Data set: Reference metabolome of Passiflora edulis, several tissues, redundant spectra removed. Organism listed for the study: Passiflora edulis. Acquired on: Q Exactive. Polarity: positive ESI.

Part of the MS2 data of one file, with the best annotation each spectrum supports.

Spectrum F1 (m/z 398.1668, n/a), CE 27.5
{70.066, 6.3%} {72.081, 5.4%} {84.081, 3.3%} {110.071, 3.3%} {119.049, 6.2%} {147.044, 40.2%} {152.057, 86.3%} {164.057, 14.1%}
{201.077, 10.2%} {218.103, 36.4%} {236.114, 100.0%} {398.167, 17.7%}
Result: Ion C16H24N5O7+, likely [M+H]+ of C16H23N5O7; structure open. Confidence 0.91.
Peaks:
- 398.167 C16H24N5O7+ precursor
- 218.103 C10H12N5O+
- 147.044 C9H7O2+
- 119.049 C8H7O+
- 72.081 C4H10N+
- 70.066 C4H8N+

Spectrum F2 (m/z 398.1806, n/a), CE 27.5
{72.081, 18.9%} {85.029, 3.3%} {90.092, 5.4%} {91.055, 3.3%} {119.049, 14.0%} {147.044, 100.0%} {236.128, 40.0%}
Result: Ion C19H28NO8+, likely [M+H]+ of C19H27NO8; structure open. Confidence 0.98.
Peaks:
- 236.128 C13H18NO3+
- 147.044 C9H7O2+
- 119.049 C8H7O+
- 90.092 C4H12NO+
- 72.081 C4H10N+

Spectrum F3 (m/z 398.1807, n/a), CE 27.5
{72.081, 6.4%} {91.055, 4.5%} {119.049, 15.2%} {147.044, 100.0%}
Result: Ion formula C19H28NO8+; adduct and structure open. Confidence 0.99.
Peaks:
- 147.044 C9H7O2+
- 119.049 C8H7O+
- 91.055 C7H7+
- 72.081 C4H10N+

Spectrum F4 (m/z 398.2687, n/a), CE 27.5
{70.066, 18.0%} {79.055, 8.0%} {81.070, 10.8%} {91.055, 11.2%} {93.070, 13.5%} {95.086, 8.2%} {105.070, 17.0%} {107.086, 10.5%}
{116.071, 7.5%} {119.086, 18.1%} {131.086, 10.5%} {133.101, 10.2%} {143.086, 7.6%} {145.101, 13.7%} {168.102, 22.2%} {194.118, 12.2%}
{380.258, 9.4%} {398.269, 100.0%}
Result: Ion formula C25H36NO3+; adduct and structure open. Confidence 0.99.
Peaks:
- 398.269 C25H36NO3+ precursor
- 194.118 C11H16NO2+
- 168.102 C9H14NO2+
- 145.101 C11H13+
- 143.086 C11H11+
- 133.101 C10H13+
- 131.086 C10H11+
- 119.086 C9H11+
- 116.071 C5H10NO2+
- 107.086 C8H11+
- 105.070 C8H9+
- 95.086 C7H11+
- 93.070 C7H9+
- 91.055 C7H7+
- 81.070 C6H9+
- 79.055 C6H7+
- 70.066 C4H8N+

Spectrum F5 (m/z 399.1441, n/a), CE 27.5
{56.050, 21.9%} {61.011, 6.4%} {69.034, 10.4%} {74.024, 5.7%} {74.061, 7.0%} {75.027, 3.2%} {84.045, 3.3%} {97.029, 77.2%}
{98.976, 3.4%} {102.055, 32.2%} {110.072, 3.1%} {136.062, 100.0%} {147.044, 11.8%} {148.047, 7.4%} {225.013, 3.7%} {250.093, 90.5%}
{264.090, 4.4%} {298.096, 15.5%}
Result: Putatively S-adenosyl-L-methionine (C15H23N6O5S, [M]+): C[S+](CCC(N)C(=O)O)CC1OC(n2cnc3c(N)ncnc32)C(O)C1O A positional isomer or stereoisomer could give the same spectrum. Compound class: 5-deoxyribonucleosides.
Peaks:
- 264.090 C10H18NO5S+
- 250.093 C10H12N5O3+ from *CC1OC(n2cnc3c(N)ncnc32)C(O)C1O
- 102.055 C4H8NO2+ from *CCC(N)C(=O)O
- 97.029 C5H5O2+
- 84.045 C4H6NO+
- 75.027 C3H7S+
- 74.061 C3H8NO+
- 74.024 C2H4NO2+
- 69.034 C4H5O+
- 61.011 C2H5S+
- 56.050 C3H6N+

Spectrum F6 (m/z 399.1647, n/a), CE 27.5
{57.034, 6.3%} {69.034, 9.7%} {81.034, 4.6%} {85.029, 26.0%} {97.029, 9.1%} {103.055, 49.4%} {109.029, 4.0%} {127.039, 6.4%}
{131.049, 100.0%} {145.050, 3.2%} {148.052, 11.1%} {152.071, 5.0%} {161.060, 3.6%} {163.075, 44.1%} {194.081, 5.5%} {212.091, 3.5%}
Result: Ion formula C19H27O9+; adduct and structure open. Confidence 1.00.
Peaks:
- 163.075 C10H11O2+
- 148.052 C9H8O2+•
- 131.049 C9H7O+
- 127.039 C6H7O3+
- 109.029 C6H5O2+
- 103.055 C8H7+
- 97.029 C5H5O2+
- 85.029 C4H5O2+
- 81.034 C5H5O+
- 69.034 C4H5O+
- 57.034 C3H5O+

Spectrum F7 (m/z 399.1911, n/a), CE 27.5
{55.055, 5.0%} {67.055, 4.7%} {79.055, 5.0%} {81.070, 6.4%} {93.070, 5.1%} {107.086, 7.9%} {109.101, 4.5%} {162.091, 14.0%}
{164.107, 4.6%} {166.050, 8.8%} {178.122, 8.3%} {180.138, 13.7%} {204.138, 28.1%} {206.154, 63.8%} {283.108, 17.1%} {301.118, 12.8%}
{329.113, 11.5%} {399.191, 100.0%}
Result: Ion formula C22H27N2O5+; adduct and structure open. Confidence 0.99.
Peaks:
- 399.191 C22H27N2O5+ precursor
- 329.113 C17H17N2O5+ loss of C5H10
- 283.108 C16H15N2O3+
- 206.154 C13H20NO+
- 204.138 C13H18NO+
- 180.138 C11H18NO+
- 178.122 C11H16NO+
- 166.050 C8H8NO3+
- 164.107 C10H14NO+
- 162.091 C10H12NO+
- 109.101 C8H13+
- 107.086 C8H11+
- 93.070 C7H9+
- 81.070 C6H9+
- 79.055 C6H7+
- 67.055 C5H7+
- 55.055 C4H7+

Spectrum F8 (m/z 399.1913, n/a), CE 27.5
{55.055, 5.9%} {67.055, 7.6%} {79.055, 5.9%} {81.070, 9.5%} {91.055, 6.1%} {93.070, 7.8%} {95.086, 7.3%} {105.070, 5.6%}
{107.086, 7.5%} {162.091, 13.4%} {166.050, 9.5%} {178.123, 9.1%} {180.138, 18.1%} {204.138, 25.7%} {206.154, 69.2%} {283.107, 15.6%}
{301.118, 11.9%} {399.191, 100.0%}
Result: Ion formula C22H27N2O5+; adduct and structure open. Confidence 0.99.
Peaks:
- 399.191 C22H27N2O5+ precursor
- 283.107 C16H15N2O3+
- 206.154 C13H20NO+
- 204.138 C13H18NO+
- 180.138 C11H18NO+
- 178.123 C11H16NO+
- 166.050 C8H8NO3+
- 162.091 C10H12NO+
- 107.086 C8H11+
- 105.070 C8H9+
- 95.086 C7H11+
- 93.070 C7H9+
- 91.055 C7H7+
- 81.070 C6H9+
- 79.055 C6H7+
- 67.055 C5H7+
- 55.055 C4H7+

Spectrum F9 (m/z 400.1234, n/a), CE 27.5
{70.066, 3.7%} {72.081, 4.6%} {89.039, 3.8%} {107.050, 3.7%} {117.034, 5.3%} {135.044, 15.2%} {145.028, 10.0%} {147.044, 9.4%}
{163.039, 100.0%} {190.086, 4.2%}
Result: Ion formula C17H22NO10+; adduct and structure open. Confidence 0.99.
Peaks:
- 190.086 C11H12NO2+
- 163.039 C9H7O3+
- 147.044 C9H7O2+
- 145.028 C9H5O2+
- 135.044 C8H7O2+
- 117.034 C8H5O+
- 72.081 C4H10N+

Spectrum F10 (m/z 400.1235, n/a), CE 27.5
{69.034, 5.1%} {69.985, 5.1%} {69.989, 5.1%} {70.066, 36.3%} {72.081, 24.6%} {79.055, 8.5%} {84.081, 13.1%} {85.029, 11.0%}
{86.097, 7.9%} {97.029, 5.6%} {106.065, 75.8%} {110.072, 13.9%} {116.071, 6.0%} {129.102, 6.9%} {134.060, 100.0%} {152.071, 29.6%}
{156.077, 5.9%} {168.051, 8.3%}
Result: Ion C17H22NO10+, likely [M+H]+ of C17H21NO10; structure open. Confidence 0.97.
Peaks:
- 168.051 C4H10NO6+
- 152.071 C8H10NO2+
- 134.060 C8H8NO+
- 116.071 C5H10NO2+
- 106.065 C7H8N+
- 97.029 C5H5O2+
- 86.097 C5H12N+
- 85.029 C4H5O2+
- 84.081 C5H10N+
- 79.055 C6H7+
- 72.081 C4H10N+
- 70.066 C4H8N+
- 69.034 C4H5O+
Candidates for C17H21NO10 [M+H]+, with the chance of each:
- NC(=O)C(OC1OC(COC(=O)CC(=O)O)C(O)C(O)C1O)c1ccccc1 (in silico), p=0.19
- not listed, p=0.81

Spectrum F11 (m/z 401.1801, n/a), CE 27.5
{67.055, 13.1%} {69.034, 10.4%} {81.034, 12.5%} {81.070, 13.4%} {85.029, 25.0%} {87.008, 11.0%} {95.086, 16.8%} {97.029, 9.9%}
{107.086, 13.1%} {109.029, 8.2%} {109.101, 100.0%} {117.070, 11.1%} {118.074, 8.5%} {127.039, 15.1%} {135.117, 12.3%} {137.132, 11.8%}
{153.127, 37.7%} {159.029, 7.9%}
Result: Ion formula C19H29O9+; adduct and structure open. Confidence 0.95.
Peaks:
- 159.029 C6H7O5+
- 153.127 C10H17O+
- 137.132 C10H17+
- 135.117 C10H15+
- 127.039 C6H7O3+
- 117.070 C9H9+
- 109.101 C8H13+
- 109.029 C6H5O2+
- 107.086 C8H11+
- 97.029 C5H5O2+
- 95.086 C7H11+
- 87.008 C3H3O3+
- 85.029 C4H5O2+
- 81.070 C6H9+
- 81.034 C5H5O+
- 69.034 C4H5O+
- 67.055 C5H7+

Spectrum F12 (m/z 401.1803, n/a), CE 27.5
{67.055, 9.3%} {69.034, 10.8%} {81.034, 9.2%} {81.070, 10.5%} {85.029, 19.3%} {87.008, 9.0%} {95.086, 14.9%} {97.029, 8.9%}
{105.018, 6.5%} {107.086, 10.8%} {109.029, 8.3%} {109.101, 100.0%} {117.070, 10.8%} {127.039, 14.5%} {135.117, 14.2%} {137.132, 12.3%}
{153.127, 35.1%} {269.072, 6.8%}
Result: Ion formula C19H29O9+; adduct and structure open. Confidence 0.95.
Peaks:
- 153.127 C10H17O+
- 137.132 C10H17+
- 135.117 C10H15+
- 127.039 C6H7O3+
- 117.070 C9H9+
- 109.101 C8H13+
- 109.029 C6H5O2+
- 107.086 C8H11+
- 105.018 C3H5O4+
- 97.029 C5H5O2+
- 95.086 C7H11+
- 87.008 C3H3O3+
- 85.029 C4H5O2+
- 81.070 C6H9+
- 81.034 C5H5O+
- 69.034 C4H5O+
- 67.055 C5H7+

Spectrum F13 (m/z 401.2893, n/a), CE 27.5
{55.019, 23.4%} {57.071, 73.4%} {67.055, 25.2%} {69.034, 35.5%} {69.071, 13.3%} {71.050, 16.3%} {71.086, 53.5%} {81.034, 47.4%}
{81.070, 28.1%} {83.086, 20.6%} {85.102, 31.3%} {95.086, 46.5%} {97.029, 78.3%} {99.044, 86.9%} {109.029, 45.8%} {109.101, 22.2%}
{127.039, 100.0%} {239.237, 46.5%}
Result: Ion formula C22H41O6+; adduct and structure open. Confidence 1.00.
Peaks:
- 239.237 C16H31O+
- 127.039 C6H7O3+
- 109.101 C8H13+
- 109.029 C6H5O2+
- 99.044 C5H7O2+
- 97.029 C5H5O2+
- 95.086 C7H11+
- 85.102 C6H13+
- 83.086 C6H11+
- 81.070 C6H9+
- 81.034 C5H5O+
- 71.086 C5H11+
- 71.050 C4H7O+
- 69.071 C5H9+
- 69.034 C4H5O+
- 67.055 C5H7+
- 57.071 C4H9+
- 55.019 C3H3O+

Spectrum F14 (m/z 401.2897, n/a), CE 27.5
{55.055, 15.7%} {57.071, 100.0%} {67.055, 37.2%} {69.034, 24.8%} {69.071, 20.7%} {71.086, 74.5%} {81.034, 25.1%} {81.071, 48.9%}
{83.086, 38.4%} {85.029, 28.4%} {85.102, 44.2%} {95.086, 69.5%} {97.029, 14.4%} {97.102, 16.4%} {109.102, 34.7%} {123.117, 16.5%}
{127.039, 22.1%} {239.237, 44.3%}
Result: Ion formula C22H41O6+; adduct and structure open. Confidence 1.00.
Peaks:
- 239.237 C16H31O+
- 127.039 C6H7O3+
- 123.117 C9H15+
- 109.102 C8H13+
- 97.102 C7H13+
- 97.029 C5H5O2+
- 95.086 C7H11+
- 85.102 C6H13+
- 85.029 C4H5O2+
- 83.086 C6H11+
- 81.071 C6H9+
- 81.034 C5H5O+
- 71.086 C5H11+
- 69.071 C5H9+
- 69.034 C4H5O+
- 67.055 C5H7+
- 57.071 C4H9+
- 55.055 C4H7+

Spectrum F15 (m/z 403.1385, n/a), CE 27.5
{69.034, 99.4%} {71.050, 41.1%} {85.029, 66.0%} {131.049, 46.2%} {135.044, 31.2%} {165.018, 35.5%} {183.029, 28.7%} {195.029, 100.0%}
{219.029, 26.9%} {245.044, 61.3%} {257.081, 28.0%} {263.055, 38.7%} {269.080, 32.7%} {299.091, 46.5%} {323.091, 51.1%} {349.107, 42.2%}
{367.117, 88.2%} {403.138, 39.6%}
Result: Ion C21H23O8+, likely [M+H]+ of C21H22O8; structure open. Confidence 0.96.
Peaks:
- 403.138 C21H23O8+ precursor
- 367.117 C21H19O6+ loss of 2 H2O
- 299.091 C17H15O5+
- 263.055 C13H11O6+
- 257.081 C15H13O4+
- 245.044 C13H9O5+
- 219.029 C11H7O5+
- 195.029 C9H7O5+
- 183.029 C8H7O5+
- 165.018 C8H5O4+
- 135.044 C8H7O2+
- 131.049 C9H7O+
- 85.029 C4H5O2+
- 71.050 C4H7O+
- 69.034 C4H5O+

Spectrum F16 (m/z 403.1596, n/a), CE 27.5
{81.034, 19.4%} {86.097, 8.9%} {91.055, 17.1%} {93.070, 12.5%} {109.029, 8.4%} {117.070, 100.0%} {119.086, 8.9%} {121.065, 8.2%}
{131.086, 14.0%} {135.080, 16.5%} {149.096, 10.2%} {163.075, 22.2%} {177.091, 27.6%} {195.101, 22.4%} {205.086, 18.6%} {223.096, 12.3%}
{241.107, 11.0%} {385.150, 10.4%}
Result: Ion formula C18H27O10+; adduct and structure open. Confidence 0.94.
Peaks:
- 385.150 C18H25O9+ loss of H2O
- 241.107 C12H17O5+
- 205.086 C12H13O3+
- 195.101 C11H15O3+
- 177.091 C11H13O2+
- 163.075 C10H11O2+
- 149.096 C10H13O+
- 135.080 C9H11O+
- 131.086 C10H11+
- 121.065 C8H9O+
- 119.086 C9H11+
- 117.070 C9H9+
- 109.029 C6H5O2+
- 93.070 C7H9+
- 91.055 C7H7+
- 81.034 C5H5O+

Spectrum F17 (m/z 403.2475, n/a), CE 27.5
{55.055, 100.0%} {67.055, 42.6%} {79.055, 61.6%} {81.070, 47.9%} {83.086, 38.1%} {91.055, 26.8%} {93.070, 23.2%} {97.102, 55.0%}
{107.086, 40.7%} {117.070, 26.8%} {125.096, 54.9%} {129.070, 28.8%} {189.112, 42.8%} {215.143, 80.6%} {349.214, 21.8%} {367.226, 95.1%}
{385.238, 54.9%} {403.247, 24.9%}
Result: Ion formula C24H35O5+; adduct and structure open. Confidence 0.99.
Peaks:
- 403.247 C24H35O5+ precursor
- 385.238 C24H33O4+ loss of H2O
- 215.143 C15H19O+
- 189.112 C9H17O4+
- 129.070 C10H9+
- 125.096 C8H13O+
- 117.070 C9H9+
- 107.086 C8H11+
- 97.102 C7H13+
- 93.070 C7H9+
- 91.055 C7H7+
- 83.086 C6H11+
- 81.070 C6H9+
- 79.055 C6H7+
- 67.055 C5H7+
- 55.055 C4H7+

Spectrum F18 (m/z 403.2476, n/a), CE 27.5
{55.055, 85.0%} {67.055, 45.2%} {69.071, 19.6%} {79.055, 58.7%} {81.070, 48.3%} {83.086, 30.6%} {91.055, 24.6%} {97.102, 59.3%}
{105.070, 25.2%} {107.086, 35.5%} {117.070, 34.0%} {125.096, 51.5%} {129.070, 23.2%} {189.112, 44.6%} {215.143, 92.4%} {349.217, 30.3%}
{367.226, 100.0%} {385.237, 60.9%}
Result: Ion formula C24H35O5+; adduct and structure open. Confidence 0.99.
Peaks:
- 367.226 C24H31O3+ loss of 2 H2O
- 349.217 C24H29O2+ loss of 3 H2O
- 215.143 C15H19O+
- 189.112 C9H17O4+
- 129.070 C10H9+
- 125.096 C8H13O+
- 117.070 C9H9+
- 107.086 C8H11+
- 105.070 C8H9+
- 97.102 C7H13+
- 91.055 C7H7+
- 83.086 C6H11+
- 81.070 C6H9+
- 79.055 C6H7+
- 69.071 C5H9+
- 67.055 C5H7+
- 55.055 C4H7+

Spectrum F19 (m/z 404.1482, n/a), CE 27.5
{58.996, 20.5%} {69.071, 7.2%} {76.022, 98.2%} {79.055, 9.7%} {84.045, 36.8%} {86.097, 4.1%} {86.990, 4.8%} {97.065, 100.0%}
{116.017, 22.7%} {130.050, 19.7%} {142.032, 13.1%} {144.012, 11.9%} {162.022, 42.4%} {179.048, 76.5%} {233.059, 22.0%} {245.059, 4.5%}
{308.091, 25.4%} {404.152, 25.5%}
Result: Ion C16H26N3O7S+, likely [M+H]+ of C16H25N3O7S; structure open. Likely class: Carboxylic acids and derivatives. Confidence 0.94.
Peaks:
- 404.152 C16H26N3O7S+ precursor
- 308.091 C10H18N3O6S+ loss of C6H8O
- 245.059 C9H13N2O4S+
- 233.059 C8H13N2O4S+
- 179.048 C5H11N2O3S+
- 162.022 C5H8NO3S+
- 144.012 C5H6NO2S+
- 142.032 C6H8NOS+
- 130.050 C5H8NO3+
- 116.017 C4H6NOS+
- 97.065 C6H9O+
- 86.990 C3H3OS+
- 86.097 C5H12N+
- 84.045 C4H6NO+
- 79.055 C6H7+
- 76.022 C2H6NS+
- 69.071 C5H9+
- 58.996 C2H3S+

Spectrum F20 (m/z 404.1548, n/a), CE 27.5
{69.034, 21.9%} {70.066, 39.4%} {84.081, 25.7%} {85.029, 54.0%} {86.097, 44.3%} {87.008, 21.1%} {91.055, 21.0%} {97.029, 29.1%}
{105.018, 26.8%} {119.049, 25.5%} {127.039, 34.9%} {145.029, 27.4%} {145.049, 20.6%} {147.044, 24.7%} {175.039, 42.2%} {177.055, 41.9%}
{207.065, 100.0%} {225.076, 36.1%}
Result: Ion formula C17H26NO10+; adduct and structure open. Confidence 0.99.
Peaks:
- 225.076 C11H13O5+
- 207.065 C11H11O4+
- 177.055 C10H9O3+
- 175.039 C10H7O3+
- 147.044 C9H7O2+
- 145.049 C6H9O4+
- 145.029 C9H5O2+
- 127.039 C6H7O3+
- 119.049 C8H7O+
- 105.018 C3H5O4+
- 97.029 C5H5O2+
- 91.055 C7H7+
- 87.008 C3H3O3+
- 85.029 C4H5O2+
- 69.034 C4H5O+

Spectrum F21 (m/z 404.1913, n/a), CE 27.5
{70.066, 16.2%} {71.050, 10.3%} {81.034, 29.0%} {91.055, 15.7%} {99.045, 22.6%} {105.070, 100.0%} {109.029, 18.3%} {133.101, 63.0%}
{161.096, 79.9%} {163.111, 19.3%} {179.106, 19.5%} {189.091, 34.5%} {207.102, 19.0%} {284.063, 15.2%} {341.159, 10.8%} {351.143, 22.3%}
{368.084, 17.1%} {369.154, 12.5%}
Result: Ion C18H30NO9+, likely [M+NH4]+ of C18H26O9; structure open. Confidence 0.94.
Peaks:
- 369.154 C18H25O8+ loss of H2O + NH3
- 207.102 C12H15O3+
- 189.091 C12H13O2+
- 179.106 C11H15O2+
- 163.111 C11H15O+
- 161.096 C11H13O+
- 133.101 C10H13+
- 109.029 C6H5O2+
- 105.070 C8H9+
- 99.045 C5H7O2+
- 91.055 C7H7+
- 81.034 C5H5O+
- 71.050 C4H7O+

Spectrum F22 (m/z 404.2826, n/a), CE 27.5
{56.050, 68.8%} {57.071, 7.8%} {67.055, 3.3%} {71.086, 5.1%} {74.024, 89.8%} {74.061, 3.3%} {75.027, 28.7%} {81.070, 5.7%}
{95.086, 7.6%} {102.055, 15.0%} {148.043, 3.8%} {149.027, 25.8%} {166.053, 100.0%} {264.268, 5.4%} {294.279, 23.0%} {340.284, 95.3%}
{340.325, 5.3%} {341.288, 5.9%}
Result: Ion C21H42NO4S+, likely [M+H]+ of C21H41NO4S; structure open. Likely class: Carboxylic acids and derivatives. Confidence 0.99.
Peaks:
- 340.284 C20H38NO3+ loss of CH4OS
- 294.279 C19H36NO+
- 166.053 C5H12NO3S+
- 149.027 C5H9O3S+
- 102.055 C4H8NO2+
- 95.086 C7H11+
- 81.070 C6H9+
- 74.024 C2H4NO2+
- 71.086 C5H11+
- 57.071 C4H9+
- 56.050 C3H6N+
Candidates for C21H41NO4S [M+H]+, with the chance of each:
- 2-(hexadecanoylamino)-4-methylsulfinylbutanoic acid, CCCCCCCCCCCCCCCC(=O)NC(CCS(C)=O)C(=O)O (in silico), p=0.16
- not listed, p=0.84

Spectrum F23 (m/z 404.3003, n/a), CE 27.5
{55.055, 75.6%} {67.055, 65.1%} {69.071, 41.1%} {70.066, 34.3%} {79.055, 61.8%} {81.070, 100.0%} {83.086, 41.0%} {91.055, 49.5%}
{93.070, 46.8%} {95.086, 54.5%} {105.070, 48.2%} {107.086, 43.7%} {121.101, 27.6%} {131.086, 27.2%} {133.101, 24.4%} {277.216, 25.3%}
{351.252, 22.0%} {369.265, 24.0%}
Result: Ion formula C21H42NO6+; adduct and structure open. Confidence 1.00.
Peaks:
- 369.265 C21H37O5+ loss of H2O + NH3
- 133.101 C10H13+
- 131.086 C10H11+
- 121.101 C9H13+
- 107.086 C8H11+
- 105.070 C8H9+
- 95.086 C7H11+
- 93.070 C7H9+
- 91.055 C7H7+
- 83.086 C6H11+
- 81.070 C6H9+
- 79.055 C6H7+
- 69.071 C5H9+
- 67.055 C5H7+
- 55.055 C4H7+

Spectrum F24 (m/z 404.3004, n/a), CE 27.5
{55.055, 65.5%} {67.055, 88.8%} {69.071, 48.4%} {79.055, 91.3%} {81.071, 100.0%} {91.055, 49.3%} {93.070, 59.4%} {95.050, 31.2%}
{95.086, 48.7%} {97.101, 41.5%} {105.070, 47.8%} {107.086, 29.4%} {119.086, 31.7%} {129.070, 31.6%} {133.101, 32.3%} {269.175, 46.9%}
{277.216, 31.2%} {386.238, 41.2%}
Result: Ion formula C21H42NO6+; adduct and structure open. Confidence 1.00.
Peaks:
- 277.216 C18H29O2+
- 133.101 C10H13+
- 129.070 C10H9+
- 119.086 C9H11+
- 107.086 C8H11+
- 105.070 C8H9+
- 97.101 C7H13+
- 95.086 C7H11+
- 95.050 C6H7O+
- 93.070 C7H9+
- 91.055 C7H7+
- 81.071 C6H9+
- 79.055 C6H7+
- 69.071 C5H9+
- 67.055 C5H7+
- 55.055 C4H7+

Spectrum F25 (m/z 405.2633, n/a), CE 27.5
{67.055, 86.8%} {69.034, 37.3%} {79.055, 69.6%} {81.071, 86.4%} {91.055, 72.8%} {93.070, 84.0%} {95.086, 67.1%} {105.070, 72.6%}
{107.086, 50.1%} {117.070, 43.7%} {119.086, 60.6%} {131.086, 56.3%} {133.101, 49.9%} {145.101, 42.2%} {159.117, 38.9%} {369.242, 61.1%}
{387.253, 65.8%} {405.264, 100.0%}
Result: Ion formula C24H37O5+; adduct and structure open. Confidence 0.99.
Peaks:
- 405.264 C24H37O5+ precursor
- 387.253 C24H35O4+ loss of H2O
- 369.242 C24H33O3+ loss of 2 H2O
- 159.117 C12H15+
- 145.101 C11H13+
- 133.101 C10H13+
- 131.086 C10H11+
- 119.086 C9H11+
- 117.070 C9H9+
- 107.086 C8H11+
- 105.070 C8H9+
- 95.086 C7H11+
- 93.070 C7H9+
- 91.055 C7H7+
- 81.071 C6H9+
- 79.055 C6H7+
- 69.034 C4H5O+
- 67.055 C5H7+

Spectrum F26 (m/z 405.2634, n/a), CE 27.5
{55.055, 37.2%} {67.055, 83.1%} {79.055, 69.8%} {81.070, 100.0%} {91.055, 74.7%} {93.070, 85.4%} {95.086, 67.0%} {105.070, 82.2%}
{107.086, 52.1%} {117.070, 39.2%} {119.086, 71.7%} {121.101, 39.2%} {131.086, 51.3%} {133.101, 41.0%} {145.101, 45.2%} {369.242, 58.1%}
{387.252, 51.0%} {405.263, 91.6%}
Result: Ion formula C24H37O5+; adduct and structure open. Confidence 0.99.
Peaks:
- 405.263 C24H37O5+ precursor
- 369.242 C24H33O3+ loss of 2 H2O
- 145.101 C11H13+
- 133.101 C10H13+
- 131.086 C10H11+
- 121.101 C9H13+
- 119.086 C9H11+
- 117.070 C9H9+
- 107.086 C8H11+
- 105.070 C8H9+
- 95.086 C7H11+
- 93.070 C7H9+
- 91.055 C7H7+
- 81.070 C6H9+
- 79.055 C6H7+
- 67.055 C5H7+
- 55.055 C4H7+

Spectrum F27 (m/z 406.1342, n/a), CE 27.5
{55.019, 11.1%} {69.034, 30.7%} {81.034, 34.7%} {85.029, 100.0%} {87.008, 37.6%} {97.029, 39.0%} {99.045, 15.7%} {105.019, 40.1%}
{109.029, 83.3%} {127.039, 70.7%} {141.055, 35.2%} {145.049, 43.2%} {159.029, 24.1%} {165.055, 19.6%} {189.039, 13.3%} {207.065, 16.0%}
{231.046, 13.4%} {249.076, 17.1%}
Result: Ion C16H24NO11+, likely [M+NH4]+ of C16H20O11; structure open. Likely class: Organooxygen compounds. Confidence 0.98.
Peaks:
- 249.076 C13H13O5+
- 207.065 C11H11O4+
- 189.039 C7H9O6+
- 165.055 C9H9O3+
- 159.029 C6H7O5+
- 145.049 C6H9O4+
- 141.055 C7H9O3+
- 127.039 C6H7O3+
- 109.029 C6H5O2+
- 105.019 C3H5O4+
- 99.045 C5H7O2+
- 97.029 C5H5O2+
- 87.008 C3H3O3+
- 85.029 C4H5O2+
- 81.034 C5H5O+
- 69.034 C4H5O+
- 55.019 C3H3O+
Candidates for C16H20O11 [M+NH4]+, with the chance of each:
- COc1cc(OC2OC(COC(=O)CC(=O)O)C(O)C(O)C2O)ccc1O (in silico), p=0.13
- not listed, p=0.87

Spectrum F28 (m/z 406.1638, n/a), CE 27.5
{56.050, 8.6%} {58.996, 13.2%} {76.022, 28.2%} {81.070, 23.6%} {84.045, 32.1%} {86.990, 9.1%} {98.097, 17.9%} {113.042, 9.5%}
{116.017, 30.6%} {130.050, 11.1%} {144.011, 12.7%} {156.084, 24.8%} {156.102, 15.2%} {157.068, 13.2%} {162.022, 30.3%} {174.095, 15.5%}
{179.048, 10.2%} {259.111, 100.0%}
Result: Ion C16H28N3O7S+, likely [M+H]+ of C16H27N3O7S; structure open. Likely class: Carboxylic acids and derivatives. Confidence 0.93.
Peaks:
- 259.111 C11H19N2O3S+
- 179.048 C5H11N2O3S+
- 174.095 C8H16NOS+
- 162.022 C5H8NO3S+
- 157.068 C8H13OS+
- 156.102 C8H14NO2+
- 156.084 C8H14NS+
- 144.011 C5H6NO2S+
- 130.050 C5H8NO3+
- 116.017 C4H6NOS+
- 113.042 C6H9S+
- 98.097 C6H12N+
- 86.990 C3H3OS+
- 84.045 C4H6NO+
- 81.070 C6H9+
- 76.022 C2H6NS+
- 58.996 C2H3S+
- 56.050 C3H6N+
Candidates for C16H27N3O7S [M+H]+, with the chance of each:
- CCCC(CC=O)SCC(NC(=O)CCC(N)C(=O)O)C(=O)NCC(=O)O, p=0.30
- not listed, p=0.70

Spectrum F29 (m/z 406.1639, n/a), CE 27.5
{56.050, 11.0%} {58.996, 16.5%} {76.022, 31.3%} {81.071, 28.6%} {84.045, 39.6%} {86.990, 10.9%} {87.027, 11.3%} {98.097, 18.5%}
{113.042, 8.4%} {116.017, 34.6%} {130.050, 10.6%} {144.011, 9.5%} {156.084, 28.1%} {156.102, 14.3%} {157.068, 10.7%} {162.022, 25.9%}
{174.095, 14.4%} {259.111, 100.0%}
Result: Ion C16H28N3O7S+, likely [M+H]+ of C16H27N3O7S; structure open. Likely class: Carboxylic acids and derivatives. Confidence 0.93.
Peaks:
- 259.111 C11H19N2O3S+
- 174.095 C8H16NOS+
- 162.022 C5H8NO3S+
- 157.068 C8H13OS+
- 156.102 C8H14NO2+
- 156.084 C8H14NS+
- 144.011 C5H6NO2S+
- 130.050 C5H8NO3+
- 116.017 C4H6NOS+
- 113.042 C6H9S+
- 98.097 C6H12N+
- 87.027 C4H7S+
- 86.990 C3H3OS+
- 84.045 C4H6NO+
- 81.071 C6H9+
- 76.022 C2H6NS+
- 58.996 C2H3S+
- 56.050 C3H6N+
Candidates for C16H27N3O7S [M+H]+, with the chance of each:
- CCCC(CC=O)SCC(NC(=O)CCC(N)C(=O)O)C(=O)NCC(=O)O, p=0.30
- not listed, p=0.70
